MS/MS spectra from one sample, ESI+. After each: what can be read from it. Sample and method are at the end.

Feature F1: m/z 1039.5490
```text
- 127.039 (141)
- 129.055 (82)
- 141.021 (97)
- 145.049 (530) = C6H9O4+
- 147.062 (72)
- 163.147 (119)
- 177.161 (88)
- 187.149 (79)
- 203.179 (164)
- 205.193 (78)
- 207.173 (90)
- 217.194 (148) = C16H25+
- 218.200 (90)
- 279.104 (220)
- 405.351 (313) = C30H45+
- 406.354 (81)
- 423.362 (999) = C30H47O+
- 424.366 (407)
- 425.367 (74)
- 441.368 (141)
- 549.400 (90)
- 567.403 (776)
- 568.406 (422)
- 569.411 (103)
- 581.384 (123) = C36H53O6+
- 585.415 (175)
- 586.418 (132)
- 599.392 (94) = C36H55O7+
- 725.426 (166)
- 731.472 (169)
- 732.475 (104) = C42H68O10+•
- 743.443 (269) = C35H67O16+
- 744.436 (83)
- 761.450 (241)
- 762.454 (126)
- 893.488 (102)
```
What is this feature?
[M+H]+ of C53H82O20. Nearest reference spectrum 3-Rha(1-2)Ara(1-2)GluA-22-DDMP Soyasaponenol B (NMR), CC1=C(O)C(=O)CC(OC2CC(C)(C)CC3C4=CCC5C6(C)CCC(OC7OC(C(=O)O)C(O)C(O)C7OC7OCC(O)C(O)C7OC7OC(C)C(O)C(O)C7O)C(C)(CO)C6CCC5(C)C4(C)CCC23C)O1; the fit is partial, so an isomer is as likely. Belongs to Organic oxygen compounds > Organooxygen compounds. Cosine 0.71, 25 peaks. tR 298 s.

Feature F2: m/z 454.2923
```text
- 198.051 (45) = C5H13NO5P+
- 216.061 (66)
- 282.278 (90) = C18H36NO+
- 313.272 (999) = C19H37O3+
- 314.276 (211)
- 315.284 (42)
- 393.238 (85) = C19H38O6P+ (loss of C2H7NO)
- 436.279 (191) = C21H43NO6P+ (loss of H2O)
- 454.292 (503) = C21H45NO7P+ (precursor)
```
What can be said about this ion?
LPE 16:0, C21H44NO7P, [M+H]+; lysophosphatidylethanolamine by its class-specific fragments. tR 353 s.

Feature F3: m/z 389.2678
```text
- 145.100 (55) = C11H13+
- 149.096 (46) = C10H13O+
- 157.100 (58) = C12H13+
- 159.116 (66) = C12H15+
- 173.131 (70) = C13H17+
- 211.150 (60)
- 212.149 (49)
- 303.229 (68)
- 335.235 (158) = C24H31O+ (loss of 3 H2O)
- 336.244 (51)
- 353.186 (45)
- 353.245 (807) = C24H33O2+ (loss of 2 H2O)
- 354.250 (207)
- 371.258 (999) = C24H35O3+ (loss of H2O)
- 372.261 (202)
- 373.259 (41)
- 387.238 (43)
- 389.265 (320) = C24H37O4+ (precursor)
```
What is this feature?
Ion formula C24H37O4+; adduct and structure open. Class: Steroids and steroid derivatives. Estimated probability 1.00. tR 217 s.
Chance of each structure: 3beta-Hydroxy-11-oxo-5beta-chol-8-en-24-oic Acid, CC(CCC(=O)O)C1CCC2C3=C(C(=O)CC21C)C1(C)CCC(O)CC1CC3 as [M+H]+ (0.04); 3,12-Diketocholanic acid, CC(CCC(=O)O)C1CCC2C3CCC4CC(=O)CCC4(C)C3CC(=O)C12C as [M+H]+ (0.04); 3beta,7alpha,12alpha-Trihydroxychol-5-en-24-oic Acid, CC(CCC(=O)O)C1CCC2C3C(O)C=C4CC(O)CCC4(C)C3CC(O)C12C as [M+H-H2O]+ (0.03); none of these (0.89)

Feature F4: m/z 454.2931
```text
- 282.275 (89)
- 313.272 (999) = C19H37O3+
- 314.276 (212)
- 393.240 (90) = C19H38O6P+ (loss of C2H7NO)
- 436.282 (228) = C21H43NO6P+ (loss of H2O)
- 437.283 (43)
- 454.293 (492) = C21H45NO7P+ (precursor)
```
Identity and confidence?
LPE 16:0, C21H44NO7P, [M+H]+; lysophosphatidylethanolamine by its class-specific fragments. tR 354 s.

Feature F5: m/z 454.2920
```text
- 282.273 (56)
- 313.271 (999) = C19H37O3+
- 314.267 (141) = C18H36NO3+
- 454.293 (105) = C21H45NO7P+ (precursor)
```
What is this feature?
LPE 16:0, C21H44NO7P, [M+H]+; lysophosphatidylethanolamine by its class-specific fragments. tR 342 s.

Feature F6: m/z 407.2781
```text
- 121.105 (61)
- 145.099 (84)
- 147.117 (67) = C11H15+
- 153.088 (42)
- 157.099 (82)
- 159.119 (55)
- 183.114 (73)
- 195.116 (62)
- 197.130 (65)
- 199.145 (69)
- 209.120 (54)
- 213.161 (108)
- 225.166 (49)
- 229.159 (52)
- 231.173 (100) = C16H23O+
- 243.138 (266)
- 244.139 (45)
- 252.186 (54)
- 271.173 (67)
- 307.241 (202) = C23H31+
- 308.245 (62)
- 335.234 (136) = C24H31O+ (loss of H8O4)
- 336.238 (63)
- 353.246 (999) = C24H33O2+ (loss of 3 H2O)
- 354.248 (321)
- 355.256 (43)
- 371.256 (494) = C24H35O3+ (loss of 2 H2O)
- 372.262 (124)
- 389.213 (45)
- 389.268 (768) = C24H37O4+ (loss of H2O)
- 390.273 (194)
- 407.277 (121) = C24H39O5+ (precursor)
```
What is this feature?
Tentative: 3-alpha-7-beta-12-keto (C24H38O5, [M+H]+), CC(CCC(=O)O)C1CCC2C3C(O)CC4CC(O)CCC4(C)C3CC(=O)C12C, or a close isomer. Ambiguous: 7-Ketodeoxycholic acid (CC(CCC(=O)O)C1CCC2C3C(=O)CC4CC(O)CCC4(C)C3CC(O)C12C) fits too. Compound class: Lipids and lipid-like molecules > Steroids and steroid derivatives. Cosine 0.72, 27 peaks. tR 254 s.

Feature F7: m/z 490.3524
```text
- 121.063 (17)
- 159.112 (19)
- 161.097 (32)
- 161.133 (71)
- 162.135 (20)
- 163.110 (21)
- 178.123 (23) = C11H16NO+
- 255.211 (60) = C19H27+
- 273.220 (135) = C19H29O+
- 274.226 (17)
- 383.292 (74) = C26H39O2+
- 384.300 (23)
- 385.306 (28)
- 412.318 (85)
- 413.323 (35)
- 430.330 (429) = C27H44NO3+ (loss of C2H4O2)
- 431.337 (141) = C27H45NO3+•
- 432.330 (22)
- 472.347 (111)
- 473.344 (39)
- 490.351 (999) = C29H48NO5+ (precursor)
```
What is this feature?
C29H48NO5+; most likely C29H47NO5 as [M+H]+. No structure assigned. Class: Steroids and steroid derivatives. Estimated probability 0.92. tR 243 s.
Chance of each structure for C29H47NO5 [M+H]+: CC(=O)OC1CC(CO)CNC12OC1CC3C4CCC5CC(O)CCC5(C)C4CCC3(C)C1C2C (in silico) (0.15); CC(=O)OC1CCC2(C)C(CCC3C2CCC2(C)C3CC3OC4(NCC(CO)CC4O)C(C)C32)C1 (in silico) (0.03); none of these (0.82)

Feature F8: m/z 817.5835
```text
- 213.161 (40)
- 337.252 (46) = C24H33O+
- 355.262 (999) = C24H35O2+
- 356.265 (244)
- 357.270 (41)
- 373.272 (537) = C24H37O3+
- 374.277 (145)
- 391.281 (47) = C24H39O4+
- 799.574 (60)
- 817.583 (170) = C48H81O10+ (precursor)
```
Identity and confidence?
Ion formula C48H81O10+; adduct and structure open. Class: Steroids and steroid derivatives. Estimated probability 1.00. tR 271 s.
Chance of each structure for C24H40O5 [2M+H]+: cholic acid, CC(CCC(=O)O)C1CCC2C3C(O)CC4CC(O)CCC4(C)C3CC(O)C12C (0.30); none of these (0.70)

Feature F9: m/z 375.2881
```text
- 84.085 (47)
- 119.085 (51) = C9H11+
- 121.101 (86) = C9H13+
- 135.118 (151)
- 136.119 (50)
- 147.118 (81)
- 149.133 (160) = C11H17+
- 161.130 (128)
- 165.129 (47)
- 167.180 (41) = C12H23+
- 175.149 (43) = C13H19+
- 177.121 (63)
- 177.159 (78)
- 195.138 (67) = C12H19O2+
- 207.130 (54)
- 209.152 (41) = C13H21O2+
- 215.176 (90)
- 229.159 (69) = C16H21O+
- 233.152 (53) = C15H21O2+
- 261.178 (54)
- 275.199 (42) = C18H27O2+
- 291.127 (45)
- 309.949 (43)
- 339.273 (108)
- 357.278 (999) = C24H37O2+ (loss of H2O)
- 358.285 (219) = C24H38O2+•
- 359.284 (44)
- 375.289 (160) = C24H39O3+ (precursor)
```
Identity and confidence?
Ion formula C24H39O3+; adduct and structure open. Class: Steroids and steroid derivatives. Estimated probability 1.00. tR 294 s.

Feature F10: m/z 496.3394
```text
- 95.086 (53) = C7H11+
- 103.995 (62)
- 104.107 (64) = C5H14NO+
- 117.088 (87)
- 125.000 (157)
- 181.045 (74)
- 184.072 (999) = C5H15NO4P+
- 185.061 (60)
- 185.081 (101) = C9H13O4+
- 223.073 (94) = C8H16O5P+
- 234.994 (67)
- 239.230 (55)
- 263.993 (60)
- 278.974 (60)
- 280.978 (62)
- 311.141 (67)
- 313.273 (228) = C19H37O3+
- 348.234 (55)
- 353.310 (161)
- 359.243 (64)
- 362.097 (64)
- 392.039 (58)
- 401.780 (53)
- 406.177 (53)
- 417.166 (67)
- 420.256 (51)
- 433.024 (60)
- 436.943 (90)
- 437.514 (53)
- 442.522 (64)
- 472.566 (74)
- 477.018 (67)
- 480.268 (69)
- 480.988 (64)
- 485.864 (90)
- 496.341 (608) = C24H51NO7P+ (precursor)
```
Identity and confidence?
LPC 16:0, C24H50NO7P, [M+H]+; lysophosphatidylcholine by its class-specific fragments. tR 363 s.

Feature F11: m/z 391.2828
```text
- 107.087 (52)
- 109.101 (53) = C8H13+
- 119.087 (65)
- 133.103 (84)
- 135.117 (43) = C10H15+
- 138.085 (44)
- 145.098 (143)
- 147.116 (112) = C11H15+
- 149.130 (56)
- 159.117 (149) = C12H15+
- 161.132 (119) = C12H17+
- 175.145 (78)
- 187.144 (54)
- 193.125 (49)
- 195.136 (44) = C12H19O2+
- 199.160 (59)
- 207.139 (103)
- 213.165 (44)
- 214.167 (93)
- 220.968 (45)
- 225.170 (50)
- 247.167 (59)
- 259.168 (51) = C17H23O2+
- 309.951 (47)
- 334.894 (43)
- 337.251 (180) = C24H33O+ (loss of 3 H2O)
- 338.252 (76)
- 345.179 (68)
- 348.995 (78)
- 353.250 (65)
- 355.262 (999) = C24H35O2+ (loss of 2 H2O)
- 356.264 (174)
- 357.994 (47)
- 360.009 (69)
- 373.270 (669)
- 374.273 (195)
```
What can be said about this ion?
Ion formula C24H39O4+; adduct and structure open. Class: Steroids and steroid derivatives. Estimated probability 1.00. tR 249 s.

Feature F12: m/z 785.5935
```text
- 357.278 (999) = C24H37O2+
- 358.281 (240)
- 375.289 (129) = C24H39O3+
```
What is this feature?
Ion formula C48H81O8+; adduct and structure open. Class: Steroids and steroid derivatives. Estimated probability 1.00. tR 310 s.

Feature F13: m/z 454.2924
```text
- 216.061 (79)
- 282.274 (81)
- 313.273 (999) = C19H37O3+
- 314.274 (202)
- 393.241 (60)
- 436.281 (153) = C21H43NO6P+ (loss of H2O)
- 454.291 (558) = C21H45NO7P+ (precursor)
```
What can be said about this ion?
Level 3: LPE 16:0 | C21H44NO7P | [M+H]+. tR 351 s.

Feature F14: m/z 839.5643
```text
- 355.262 (48) = C24H35O2+
- 431.276 (999)
- 432.279 (247)
- 433.284 (49)
- 449.284 (56)
- 839.564 (228) = C48H80NaO10+ (precursor)
```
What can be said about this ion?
Ion formula C48H80NaO10+; adduct and structure open. Class: Steroids and steroid derivatives. Estimated probability 1.00. tR 273 s.

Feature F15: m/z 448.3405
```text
- 128.072 (104)
- 137.061 (51)
- 161.123 (42)
- 254.204 (41)
- 430.330 (999) = C27H44NO3+ (loss of H2O)
- 431.335 (250)
- 436.267 (42)
- 440.980 (46)
```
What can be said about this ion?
Ion formula C27H46NO4+; adduct and structure open. Class: Steroids and steroid derivatives. Estimated probability 0.98. tR 218 s.

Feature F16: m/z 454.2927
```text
- 216.060 (77)
- 282.278 (89) = C18H36NO+
- 313.272 (999) = C19H37O3+
- 314.275 (172)
- 393.241 (95) = C19H38O6P+ (loss of C2H7NO)
- 436.282 (230) = C21H43NO6P+ (loss of H2O)
- 437.288 (57)
- 454.293 (503) = C21H45NO7P+ (precursor)
```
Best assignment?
Lipid: LPE 16:0 (C21H44NO7P, [M+H]+). tR 352 s.

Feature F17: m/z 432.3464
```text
- 84.081 (48) = C5H10N+
- 132.011 (54)
- 139.072 (45)
- 144.044 (77) = C9H6NO+
- 147.048 (50)
- 151.114 (52)
- 161.134 (54)
- 174.052 (59)
- 175.014 (45)
- 201.116 (54)
- 207.143 (66)
- 216.171 (50)
- 229.067 (48)
- 261.995 (54)
- 265.131 (48)
- 273.063 (73)
- 273.219 (68) = C19H29O+
- 283.210 (55)
- 293.209 (66) = C18H29O3+
- 299.186 (61)
- 309.202 (46)
- 310.134 (68)
- 349.172 (68)
- 367.222 (46)
- 377.032 (46)
- 391.300 (48)
- 400.316 (46)
- 402.945 (64)
- 407.204 (55)
- 414.336 (999) = C27H44NO2+ (loss of H2O)
- 415.221 (57)
- 415.285 (97)
- 415.341 (323)
- 416.244 (64)
- 416.329 (54)
- 432.350 (113) = C27H46NO3+ (precursor)
```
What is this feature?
Ion formula C27H46NO3+; adduct and structure open. Estimated probability 0.96. tR 236 s.

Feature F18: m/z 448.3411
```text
- 137.101 (51)
- 156.102 (74) = C8H14NO2+
- 161.129 (119)
- 255.212 (99)
- 273.218 (182)
- 306.198 (41)
- 308.354 (44)
- 325.120 (50)
- 353.901 (45)
- 430.214 (50)
- 430.259 (68)
- 430.329 (999) = C27H44NO3+ (loss of H2O)
- 431.334 (262)
- 446.268 (60)
- 446.329 (54)
- 448.340 (735) = C27H46NO4+ (precursor)
```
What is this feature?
Ion formula C27H46NO4+; adduct and structure open. Class: Steroids and steroid derivatives. Estimated probability 0.93. tR 221 s.

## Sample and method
Organism or sample type: Homo sapiens
Acquired on: impact
Material: feces
Extract: ethanol-water (9:1)
Time: day 12
Clinical group: healthy
Method: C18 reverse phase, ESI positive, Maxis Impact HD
Title: Malawi Legume Study
Repository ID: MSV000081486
